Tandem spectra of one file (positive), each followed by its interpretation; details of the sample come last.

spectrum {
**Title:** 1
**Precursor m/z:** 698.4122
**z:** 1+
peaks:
385.2376 100% [C24H33O4+] / 367.2271 44% [C24H31O3+] / 325.2163 39% [C22H29O2+] /
343.2271 34% [C22H31O3+] / 189.1276 21% [C13H17O+] / 403.2482 20% [C24H35O5+] /
483.3124 20% / 307.2053 20% [C22H27O+] / 147.1170 15% [C11H15+] /
465.3006 14% / 137.0962 13% [C9H13O+] / 145.1014 12% [C11H13+] /
113.0961 11% [C7H13O+] / 149.0963 11% [C10H13O+] / 179.1069 10% [C11H15O2+] /
175.1116 10% [C12H15O+] / 135.0802 10% [C9H11O+] / 95.0854 10% [C7H11+] /
341.2105 9% [C22H29O3+] / 107.0855 8% [C8H11+] / 349.2166 7% [C24H29O2+] /
223.1479 7% [C17H19+]
}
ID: C36H60NO12+; most likely C36H56O12 as [M+NH4]+. No structure assigned. Likely class: Steroids and steroid derivatives. Estimated probability 1.00. It comes off at 185 s.
Chance of each structure for C36H56O12 [M+NH4]+: CC(C)(O)C=CC(O)C(C)(O)C1C(O)CC2(C)C3CC=C4C(CC(OC5OC(CO)C(O)C(O)C5O)C(=O)C4(C)C)C3(C)C(=O)CC12C (in silico) 0.11 | CC1(C)C(=O)C(OC2OC(CO)C(O)C(O)C2O)CC2C1=CCC1C2(C)C(=O)CC2(C)C(C3(C)OC(C(C)(C)O)CC3O)C(O)CC12C 0.06 | CC(=CC1CC(C)(O)C2C(CC3(C)C4C(O)C=C5C(CC(OC6OC(CO)C(O)C(O)C6O)C(O)C5(C)C)C4(C)C(=O)CC23C)O1)CO 0.04 | something else 0.79

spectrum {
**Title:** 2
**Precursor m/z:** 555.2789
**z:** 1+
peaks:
555.2789 100% [precursor] / 335.0950 93% [C11H20NaO10+] / 333.0798 26% [C11H18NaO10+]
}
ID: Composition C26H44NaO11+; not identified further. Estimated probability 0.93. It comes off at 188 s.

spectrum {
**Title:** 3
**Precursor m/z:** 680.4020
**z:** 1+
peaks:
325.2165 100% [C22H29O2+] / 483.3111 73% [C30H43O5+] / 343.2275 48% [C22H31O3+] /
189.1275 46% [C13H17O+] / 145.1013 43% [C11H13+] / 147.1169 39% [C11H15+] /
367.2274 38% [C24H31O3+] / 385.2377 35% [C24H33O4+] / 307.2055 34% [C22H27O+] /
465.3003 32% / 81.0702 23% [C6H9+] / 123.0805 22% [C8H11O+] /
149.0965 19% [C10H13O+] / 423.2905 18% [C28H39O3+] / 135.0805 18% [C9H11O+] /
171.1170 17% [C13H15+] / 349.2155 17% [C24H29O2+] / 137.0962 17% [C9H13O+] /
265.1953 17% [C20H25+] / 107.0856 16% [C8H11+] / 95.0857 15% [C7H11+] /
135.1169 14% [C10H15+]
}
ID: C36H58NO11+; most likely C36H54O11 as [M+NH4]+. No structure assigned. Likely class: Steroids and steroid derivatives. Estimated probability 0.94. It comes off at 197 s.

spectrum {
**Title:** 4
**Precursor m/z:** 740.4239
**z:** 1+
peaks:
385.2379 100% [C24H33O4+] / 403.2480 46% [C24H35O5+] / 367.2270 44% [C24H31O3+] /
83.0857 38% [C6H11+] / 465.3018 32% / 325.2174 31% [C22H29O2+] /
189.1274 28% [C13H17O+] / 483.3082 26% / 147.1172 26% [C11H15+] /
343.2267 24% [C22H31O3+] / 467.3188 22% / 137.0963 20% [C9H13O+] /
109.1014 19% [C8H13+] / 307.2037 12% / 175.1123 11% [C12H15O+] /
107.0857 10% [C8H11+] / 411.2553 10% / 97.0652 10% [C6H9O+] /
81.0701 9% [C6H9+] / 95.0492 9% [C6H7O+] / 149.0961 9% [C10H13O+] /
95.0857 9% [C7H11+]
}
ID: C38H62NO13+; most likely C38H58O13 as [M+NH4]+. No structure assigned. Likely class: Steroids and steroid derivatives. Estimated probability 0.92. It comes off at 198 s.
Chance of each structure for C38H58O13 [M+NH4]+: CC(=O)OC(C)(C)C=CC(O)C(C)(O)C1C(O)CC2(C)C3CC=C4C(CC(OC5OC(CO)C(O)C(O)C5O)C(=O)C4(C)C)C3(C)C(=O)CC12C (in silico) 0.14 | something else 0.86

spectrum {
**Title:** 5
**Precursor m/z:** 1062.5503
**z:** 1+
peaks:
127.0392 100% [C6H7O3+] / 437.3416 93% [C30H45O2+] / 105.0184 82% [C3H5O4+] /
419.3306 75% [C30H43O+] / 85.0286 74% [C4H5O2+] / 231.0504 61% [C9H11O7+] /
145.0499 37% [C6H9O4+] / 109.1014 30% [C8H13+] / 173.1328 29% [C13H17+] /
249.0606 29% [C9H13O8+] / 373.2728 29% [C24H37O3+] / 109.0285 29% [C6H5O2+] /
97.0287 26% [C5H5O2+] / 87.0079 26% [C3H3O3+] / 175.1485 23% [C13H19+] /
355.2637 21% [C24H35O2+] / 393.1046 20% [C15H21O12+] / 455.3514 19% [C30H47O3+] /
203.1797 18% [C15H23+] / 179.1435 14% [C12H19O+] / 245.1899 14% [C17H25O+] /
125.0964 13% [C8H13O+]
}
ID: C51H84NO22+; most likely C51H80O22 as [M+NH4]+. No structure assigned. Likely class: Prenol lipids. Estimated probability 0.98. It comes off at 198 s.

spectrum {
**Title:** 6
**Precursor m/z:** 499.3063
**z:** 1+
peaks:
95.0493 100% [C6H7O+] / 97.0649 78% [C6H9O+] / 481.2952 62% [C30H41O5+ (loss of H2O)] /
161.0963 61% [C11H13O+] / 111.0806 57% [C7H11O+] / 189.1277 52% [C13H17O+] /
463.2835 44% [C30H39O4+ (loss of 2 H2O)] / 147.1168 42% [C11H15+] / 145.1017 39% [C11H13+] /
133.1011 34% [C10H13+] / 105.0700 34% [C8H9+] / 159.1171 33% [C12H15+] /
171.1171 32% [C13H15+] / 175.1123 29% [C12H15O+] / 107.0858 29% [C8H11+] /
187.1115 27% [C13H15O+] / 241.1589 26% [C17H21O+] / 95.0857 24% [C7H11+] /
157.1012 22% [C12H13+] / 199.1479 21% [C15H19+] / 93.0701 21% [C7H9+] /
161.1329 20% [C12H17+]
}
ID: Composition C30H43O6+; not identified further. Likely class: Steroids and steroid derivatives. Possibly formed in the source. Estimated probability 1.00. It comes off at 199 s.

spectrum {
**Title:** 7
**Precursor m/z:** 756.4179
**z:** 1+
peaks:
481.2955 100% / 463.2851 40% / 499.3062 32% [C30H43O6+] /
95.0493 17% [C6H7O+] / 97.0649 14% [C6H9O+] / 161.0963 13% [C11H13O+] /
189.1276 11% [C13H17O+] / 111.0806 9% [C7H11O+] / 421.2743 8% /
147.1170 7% [C11H15+] / 159.1167 7% [C12H15+] / 445.2728 7% /
175.1121 7% [C12H15O+] / 137.0965 6% [C9H13O+] / 107.0858 6% [C8H11+] /
184.0732 6% / 241.1592 6% [C17H21O+] / 171.1165 6% [C13H15+] /
325.2167 6% [C22H29O2+] / 145.1014 6% [C11H13+] / 151.1119 6% [C10H15O+] /
265.1945 6%
}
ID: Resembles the [M+NH4]+ spectrum of Cucurbitacin B 2-O-beta-D-glucoside (CC(=O)OC(C)(C)C=CC(=O)C(C)(O)C1C(O)CC2(C)C3CC=C4C(CC(OC5OC(CO)C(O)C(O)C5O)C(=O)C4(C)C)C3(C)C(=O)CC12C, m/z 738.4059); the precursor differs by +H2O. That gives C38H62NO14+. The formula is firmer than the structure. It comes off at 200 s.

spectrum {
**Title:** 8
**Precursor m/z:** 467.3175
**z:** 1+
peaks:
109.1013 100% [C8H13+] / 467.3164 44% [precursor] / 151.1120 42% [C10H15O+] /
147.1169 29% [C11H15+] / 123.1169 28% [C9H15+] / 107.0857 26% [C8H11+] /
189.1277 23% [C13H17O+] / 159.1170 21% [C12H15+] / 81.0702 20% [C6H9+] /
109.0650 18% [C7H9O+] / 171.1175 16% [C13H15+] / 133.1013 15% [C10H13+] /
449.3046 15% [C30H41O3+ (loss of H2O)] / 121.1013 14% [C9H13+] / 145.1012 14% [C11H13+] /
95.0493 13% [C6H7O+] / 119.0856 13% [C9H11+] / 105.0700 13% [C8H9+] /
161.1329 13% [C12H17+] / 95.0857 13% [C7H11+] / 149.0961 11% [C10H13O+] /
83.0492 10% [C5H7O+]
}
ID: Composition C30H43O4+; not identified further. Possibly formed in the source. Estimated probability 0.97. It comes off at 200 s.

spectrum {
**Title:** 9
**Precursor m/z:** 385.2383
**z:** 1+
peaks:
325.2164 100% [C22H29O2+ (loss of C2H4O2)] / 385.2376 96% [precursor] / 367.2271 81% [C24H31O3+ (loss of H2O)] /
307.2059 77% [C22H27O+ (loss of C2H6O3)] / 343.2275 75% [C22H31O3+ (loss of C2H2O)] / 147.1169 59% [C11H15+] /
249.1637 54% [C19H21+] / 223.1484 54% [C17H19+] / 341.2116 50% [C22H29O3+ (loss of C2H4O)] /
189.1277 47% [C13H17O+] / 135.0807 45% [C9H11O+] / 291.1746 44% [C21H23O+ (loss of C3H10O3)] /
107.0857 38% [C8H11+] / 349.2171 36% [C24H29O2+ (loss of 2 H2O)] / 247.1483 34% /
145.1012 32% [C11H13+] / 137.0960 32% [C9H13O+] / 209.1326 29% [C16H17+] /
171.1166 28% [C13H15+] / 181.1008 26% [C14H13+] / 157.1012 26% [C12H13+] /
207.1181 24%
}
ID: Composition C24H33O4+; not identified further. Likely class: Steroids and steroid derivatives. Estimated probability 1.00. It comes off at 201 s.

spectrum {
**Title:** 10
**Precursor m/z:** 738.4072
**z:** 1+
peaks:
481.2955 100% [C30H41O5+] / 463.2843 40% / 111.0806 24% [C7H11O+] /
499.3034 23% / 95.0492 20% [C6H7O+] / 161.0959 19% [C11H13O+] /
97.0650 18% [C6H9O+] / 189.1274 15% [C13H17O+] / 147.1170 13% [C11H15+] /
325.2169 10% [C22H29O2+] / 139.0755 9% [C8H11O2+] / 171.1169 9% [C13H15+] /
145.1012 9% [C11H13+] / 137.0962 8% [C9H13O+] / 175.1120 8% [C12H15O+] /
500.3083 8% / 241.1591 8% [C17H21O+] / 159.1169 7% [C12H15+] /
133.1016 7% [C10H13+] / 123.0803 7% [C8H11O+] / 187.1118 7% [C13H15O+] /
149.0958 7% [C10H13O+]
}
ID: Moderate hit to Cucurbitacin B 2-O-beta-D-glucoside, CC(=O)OC(C)(C)C=CC(=O)C(C)(O)C1C(O)CC2(C)C3CC=C4C(CC(OC5OC(CO)C(O)C(O)C5O)C(=O)C4(C)C)C3(C)C(=O)CC12C; C38H56O13 as [M+NH4]+. The formula is firmer than the structure. (Steroids and steroid derivatives). It comes off at 205 s.

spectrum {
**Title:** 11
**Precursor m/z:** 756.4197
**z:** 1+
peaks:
481.2953 100% / 499.3060 41% [C30H43O6+] / 463.2846 32% /
95.0492 19% [C6H7O+] / 189.1273 16% [C13H17O+] / 111.0807 15% [C7H11O+] /
97.0650 13% [C6H9O+] / 161.0963 12% [C11H13O+] / 147.1171 10% [C11H15+] /
175.1121 9% [C12H15O+] / 184.0728 9% / 421.2737 8% /
445.2729 7% / 187.1119 7% [C13H15O+] / 241.1591 7% [C17H21O+] /
137.0966 6% [C9H13O+] / 159.1169 6% [C12H15+] / 139.0753 6% [C8H11O2+] /
307.2065 6% / 161.1327 6% [C12H17+] / 325.2177 6% [C22H29O2+] /
231.1017 5% [C14H15O3+]
}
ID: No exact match. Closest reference: Cucurbitacin B 2-O-beta-D-glucoside, CC(=O)OC(C)(C)C=CC(=O)C(C)(O)C1C(O)CC2(C)C3CC=C4C(CC(OC5OC(CO)C(O)C(O)C5O)C(=O)C4(C)C)C3(C)C(=O)CC12C ([M+NH4]+ 738.4059), shifted by +18.0106 (+H2O). Ion formula C38H62NO14+. The scaffold is a hypothesis. It comes off at 205 s.

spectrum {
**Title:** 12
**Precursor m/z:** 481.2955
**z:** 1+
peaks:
481.2954 100% [precursor] / 95.0493 87% [C6H7O+] / 189.1276 36% [C13H17O+] /
135.0805 34% [C9H11O+] / 161.0964 32% [C11H13O+] / 97.0649 31% [C6H9O+] /
147.1170 26% [C11H15+] / 175.1120 26% [C12H15O+] / 159.1170 24% [C12H15+] /
463.2845 23% [C30H39O4+ (loss of H2O)] / 171.1170 23% [C13H15+] / 149.0963 22% [C10H13O+] /
111.0806 21% [C7H11O+] / 187.1120 21% [C13H15O+] / 107.0857 21% [C8H11+] /
241.1589 20% [C17H21O+] / 105.0700 20% [C8H9+] / 123.0805 19% [C8H11O+] /
145.1013 19% [C11H13+] / 119.0857 18% [C9H11+] / 157.1014 18% [C12H13+] /
133.1013 17% [C10H13+]
}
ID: Composition C30H41O5+; not identified further. Likely class: Steroids and steroid derivatives. Estimated probability 1.00. It comes off at 207 s.

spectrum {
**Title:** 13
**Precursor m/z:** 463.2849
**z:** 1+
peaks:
463.2849 100% [precursor] / 95.0492 88% [C6H7O+] / 161.0963 54% [C11H13O+] /
187.1120 39% [C13H15O+] / 159.1171 30% [C12H15+] / 445.2740 29% [C30H37O3+ (loss of H2O)] /
189.1273 25% [C13H17O+] / 105.0700 21% [C8H9+] / 133.1012 21% [C10H13+] /
171.1171 21% [C13H15+] / 107.0856 20% [C8H11+] / 135.0806 20% [C9H11O+] /
231.1019 20% [C14H15O3+] / 175.1123 18% [C12H15O+] / 145.1014 18% [C11H13+] /
119.0856 17% [C9H11+] / 211.1484 16% [C16H19+] / 241.1592 15% [C17H21O+] /
123.0805 15% [C8H11O+] / 157.1013 15% [C12H13+] / 97.0649 15% [C6H9O+] /
325.2176 14% [C22H29O2+]
}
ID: Composition C30H39O4+; not identified further. Estimated probability 0.90. May be an in-source fragment of scan 10. It comes off at 207 s.

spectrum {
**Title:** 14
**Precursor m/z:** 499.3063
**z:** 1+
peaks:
95.0493 100% [C6H7O+] / 97.0649 88% [C6H9O+] / 481.2954 70% [C30H41O5+ (loss of H2O)] /
161.0964 64% [C11H13O+] / 111.0805 61% [C7H11O+] / 189.1276 54% [C13H17O+] /
463.2839 39% [C30H39O4+ (loss of 2 H2O)] / 159.1173 36% [C12H15+] / 147.1170 35% [C11H15+] /
105.0700 34% [C8H9+] / 175.1122 33% [C12H15O+] / 145.1014 32% [C11H13+] /
133.1011 30% [C10H13+] / 187.1118 27% [C13H15O+] / 241.1589 25% [C17H21O+] /
123.0806 25% [C8H11O+] / 171.1170 24% [C13H15+] / 265.1945 24% [C20H25+] /
107.0859 23% [C8H11+] / 109.1014 21% [C8H13+] / 93.0698 21% [C7H9+] /
95.0857 20% [C7H11+]
}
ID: Composition C30H43O6+; not identified further. Likely class: Steroids and steroid derivatives. Estimated probability 1.00. It comes off at 210 s.

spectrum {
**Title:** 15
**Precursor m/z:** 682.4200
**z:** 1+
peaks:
385.2381 100% [C24H33O4+] / 367.2265 61% [C24H31O3+] / 325.2159 54% [C22H29O2+] /
189.1281 47% [C13H17O+] / 343.2281 45% [C22H31O3+] / 83.0857 44% [C6H11+] /
307.2071 38% [C22H27O+] / 403.2510 33% / 467.3174 32% /
109.1011 32% [C8H13+] / 147.1171 24% [C11H15+] / 171.1170 21% [C13H15+] /
137.0961 21% [C9H13O+] / 149.0964 19% [C10H13O+] / 349.2160 19% [C24H29O2+] /
107.0854 18% [C8H11+] / 151.1118 17% [C10H15O+] / 449.3019 16% /
159.1173 15% [C12H15+] / 145.1015 14% [C11H13+] / 369.2439 12% [C24H33O3+] /
105.0703 9% [C8H9+]
}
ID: C36H60NO11+; most likely C36H56O11 as [M+NH4]+. No structure assigned. Likely class: Steroids and steroid derivatives. Estimated probability 0.98. It comes off at 212 s.

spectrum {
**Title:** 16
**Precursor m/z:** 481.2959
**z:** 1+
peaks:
481.2960 100% [precursor] / 95.0493 70% [C6H7O+] / 189.1283 29% [C13H17O+] /
147.1170 28% [C11H15+] / 97.0647 23% [C6H9O+] / 463.2842 22% [C30H39O4+ (loss of H2O)] /
145.1011 17% [C11H13+] / 159.1167 14% [C12H15+] / 133.1010 14% [C10H13+] /
171.1168 14% [C13H15+] / 111.0803 14% [C7H11O+] / 105.0700 14% [C8H9+] /
161.1331 12% [C12H17+] / 123.0807 8% [C8H11O+] / 157.1013 8% [C12H13+] /
161.0963 7% [C11H13O+] / 151.1116 7% [C10H15O+] / 107.0857 7% [C8H11+] /
403.2660 6% / 199.1485 6% [C15H19+] / 187.1124 6% [C13H15O+] /
175.1112 6% [C12H15O+]
}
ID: Composition C30H41O5+; not identified further. Likely class: Steroids and steroid derivatives. Estimated probability 1.00. It comes off at 213 s.

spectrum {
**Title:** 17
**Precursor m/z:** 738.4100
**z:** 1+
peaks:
481.2954 100% [C30H41O5+] / 463.2848 36% / 95.0492 22% [C6H7O+] /
499.3060 20% / 161.0963 17% [C11H13O+] / 97.0649 16% [C6H9O+] /
189.1276 14% [C13H17O+] / 111.0805 14% [C7H11O+] / 175.1120 10% [C12H15O+] /
145.1012 8% [C11H13+] / 445.2741 8% / 147.1171 8% [C11H15+] /
123.0805 8% [C8H11O+] / 325.2162 8% [C22H29O2+] / 421.2740 8% [C28H37O3+] /
187.1121 7% [C13H15O+] / 241.1592 7% [C17H21O+] / 265.1952 7% [C20H25+] /
159.1171 7% [C12H15+] / 231.1019 7% [C14H15O3+] / 139.0753 7% [C8H11O2+] /
137.0963 6% [C9H13O+]
}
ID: C38H56O13, [M+NH4]+: Cucurbitacin B 2-O-beta-D-glucoside or an isomer (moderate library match). CC(=O)OC(C)(C)C=CC(=O)C(C)(O)C1C(O)CC2(C)C3CC=C4C(CC(OC5OC(CO)C(O)C(O)C5O)C(=O)C4(C)C)C3(C)C(=O)CC12C. It comes off at 216 s.

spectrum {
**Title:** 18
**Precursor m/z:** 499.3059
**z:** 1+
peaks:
95.0493 100% [C6H7O+] / 97.0649 82% [C6H9O+] / 481.2945 66% [C30H41O5+ (loss of H2O)] /
161.0963 66% [C11H13O+] / 111.0804 64% [C7H11O+] / 189.1274 50% [C13H17O+] /
463.2833 43% [C30H39O4+ (loss of 2 H2O)] / 147.1172 38% [C11H15+] / 145.1012 37% [C11H13+] /
159.1171 31% [C12H15+] / 265.1953 30% [C20H25+] / 109.1012 29% [C8H13+] /
175.1120 29% [C12H15O+] / 171.1169 27% [C13H15+] / 105.0703 25% [C8H9+] /
133.1011 23% [C10H13+] / 107.0857 23% [C8H11+] / 93.0701 23% [C7H9+] /
187.1119 21% [C13H15O+] / 123.0804 21% [C8H11O+] / 119.0855 21% [C9H11+] /
231.1013 20% [C14H15O3+]
}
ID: Composition C30H43O6+; not identified further. Likely class: Steroids and steroid derivatives. Estimated probability 1.00. It comes off at 216 s.

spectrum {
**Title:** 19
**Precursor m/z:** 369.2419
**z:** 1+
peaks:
369.2430 100% [precursor] / 351.2336 57% [C24H31O2+ (loss of H2O)] / 107.0492 48% [C7H7O+] /
309.2218 46% [C22H29O+ (loss of C2H4O2)] / 85.0649 38% [C5H9O+] / 327.2310 36% [C22H31O2+ (loss of C2H2O)] /
325.2158 20% [C22H29O2+ (loss of C2H4O)] / 95.0857 18% [C7H11+] / 147.1170 17% [C11H15+] /
121.1017 16% [C9H13+] / 137.0963 14% [C9H13O+] / 217.1592 14% [C15H21O+] /
157.1015 13% [C12H13+] / 203.1435 13% [C14H19O+] / 189.1279 12% [C13H17O+] /
157.0473 12% / 173.1323 12% [C13H17+] / 171.1167 12% [C13H15+] /
209.1323 11% [C16H17+] / 81.0700 11% [C6H9+] / 133.1006 10% [C10H13+] /
197.1321 10% [C15H17+]
}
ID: Ion formula probably C24H33O3+. Estimated probability 0.84. It comes off at 216 s.

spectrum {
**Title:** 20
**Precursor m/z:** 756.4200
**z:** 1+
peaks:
481.2953 100% / 463.2847 33% / 499.3067 31% [C30H43O6+] /
95.0492 19% [C6H7O+] / 161.0965 15% [C11H13O+] / 189.1277 13% [C13H17O+] /
97.0649 12% [C6H9O+] / 111.0806 11% [C7H11O+] / 421.2747 10% /
184.0737 9% / 231.1020 7% [C14H15O3+] / 123.0807 7% [C8H11O+] /
241.1586 7% [C17H21O+] / 145.1016 7% [C11H13+] / 159.1168 6% [C12H15+] /
445.2714 6% / 265.1949 6% / 151.1116 6% [C10H15O+] /
147.1169 6% [C11H15+] / 137.0959 6% [C9H13O+] / 171.1169 6% [C13H15+] /
139.0757 5% [C8H11O2+]
}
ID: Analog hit: Cucurbitacin B 2-O-beta-D-glucoside | CC(=O)OC(C)(C)C=CC(=O)C(C)(O)C1C(O)CC2(C)C3CC=C4C(CC(OC5OC(CO)C(O)C(O)C5O)C(=O)C4(C)C)C3(C)C(=O)CC12C | [M+NH4]+ | delta +18.0106 | +H2O. Ion formula C38H62NO14+. The scaffold is a hypothesis. It comes off at 217 s.

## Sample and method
Species: Cucumis melo
Mass spectrometer: Q Exactive
Study design: Melon seeds were treated with Bacillus subtilis NCIB 3610 wild type or mutants in extracellular matrix components, and metabolites of 5-day radicles were profiled. The study asks how matrix components change the metabolism of the plant root, compared with untreated seeds.
Sample metadata: treatment: untreated seeds (control); extract: methanol; time: 5 days after seed treatment; root section: inicio; material: radicle section (root)
Project: Roots metabolome analysis bacteria
Tags: roots, muskmelon, bacillus subtilis, pgp
